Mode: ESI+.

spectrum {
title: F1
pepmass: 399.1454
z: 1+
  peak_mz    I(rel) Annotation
   70.065        23  C4H8N+
   84.081        13 C5H10N+
   97.029        53 C5H5O2+
  102.055        43 C4H8NO2+
  104.107        11 C5H14NO+
  110.071        74 C5H8N3+
  129.102        12 C6H13N2O+
  136.062        79 C5H6N5+
  156.077        39 C6H10N3O2+
  195.088        10 C8H11N4O2+
  221.018         9
  250.094       100 C10H12N5O3+ loss of C5H11NO2S
  291.016        11
  298.097        15 C11H16N5O3S+ loss of C4H7NO2
}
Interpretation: [M]+ of C15H23N6O5S: S-adenosyl-L-methionine, C[S+](CCC(N)C(=O)O)CC1OC(n2cnc3c(N)ncnc32)C(O)C1O, or an isomer much like it. Likely class: 5'-deoxyribonucleosides. (p = 0.92). Eluted at 18 s.
Structure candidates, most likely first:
- 48% S-adenosyl-L-methionine, C[S+](CCC(N)C(=O)O)CC1OC(n2cnc3c(N)ncnc32)C(O)C1O as [M]+
- 5% CC(C(N)C(=O)[O-])[S+](C)CC1OC(n2cnc3c(N)ncnc32)C(O)C1O as [M]+
- 4% C[S+](CCC(N)C(=O)O)C(O)C1OC(n2cnc3c(N)ncnc32)CC1O as [M]+
- 43% something else

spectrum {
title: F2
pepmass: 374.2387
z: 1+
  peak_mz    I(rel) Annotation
   70.065        39  C4H8N+
   72.081        28 C4H10N+
   84.081       100 C5H10N+
   86.097        62 C5H12N+
  126.091        49 C7H12NO+
  129.102        94 C6H13N2O+
  130.086        26 C6H12NO2+
  143.118        31 C7H15N2O+
  147.076        15 C5H11N2O3+
  147.113        35 C6H15N2O2+
  189.123        35 C8H17N2O3+ loss of C8H15N3O2
  201.124        15 C9H17N2O3+ loss of C7H15N3O2
  204.135        28 C8H18N3O3+ loss of C8H14N2O2
  260.161        12 C11H22N3O4+ loss of C5H10N2O
}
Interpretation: Likely formula C16H31N5O5 ([M+H]+, ion C16H32N5O5+). Likely class: Polypeptides. (p = 0.95). Eluted at 20 s.
Structure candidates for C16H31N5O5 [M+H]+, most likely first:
- 19% CC(C)CC(NC(=O)CN)C(=O)NCC(=O)NC(CCCCN)C(=O)O (in silico)
- 81% something else

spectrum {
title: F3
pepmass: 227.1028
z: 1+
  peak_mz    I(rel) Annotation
   70.066       100 C4H8N+ loss of C6H7NO4
   72.081         4
   83.060         3
   84.045         8 C4H6NO+ loss of C6H9NO3
   84.081         5 C5H10N+ loss of C5H5NO4
   86.097         7 C5H12N+ loss of C5H3NO4
  102.055         4 C4H8NO2+ loss of C6H7NO2
  110.071        11
  116.071         5 C5H10NO2+ loss of C5H5NO2
  124.087         6
  129.102         4 C6H13N2O+ loss of C4H2O3
  156.077         3
  199.108        16 C9H15N2O3+ loss of CO
  209.129         3
}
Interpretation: Likely formula C10H14N2O4 ([M+H]+, ion C10H15N2O4+). Likely class: Carboxylic acids and derivatives. (p = 0.95). Eluted at 24 s.
Structure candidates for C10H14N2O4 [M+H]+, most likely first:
- 14% Cyclo(Pro-Glu), O=C(O)CCC1NC(=O)C2CCCN2C1=O
- 86% something else

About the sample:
Source: Mus musculus
MS platform: Q Exactive
Sample: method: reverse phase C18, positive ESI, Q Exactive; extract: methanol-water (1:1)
Title: ABX 3D Mouse Plates 1-16
MassIVE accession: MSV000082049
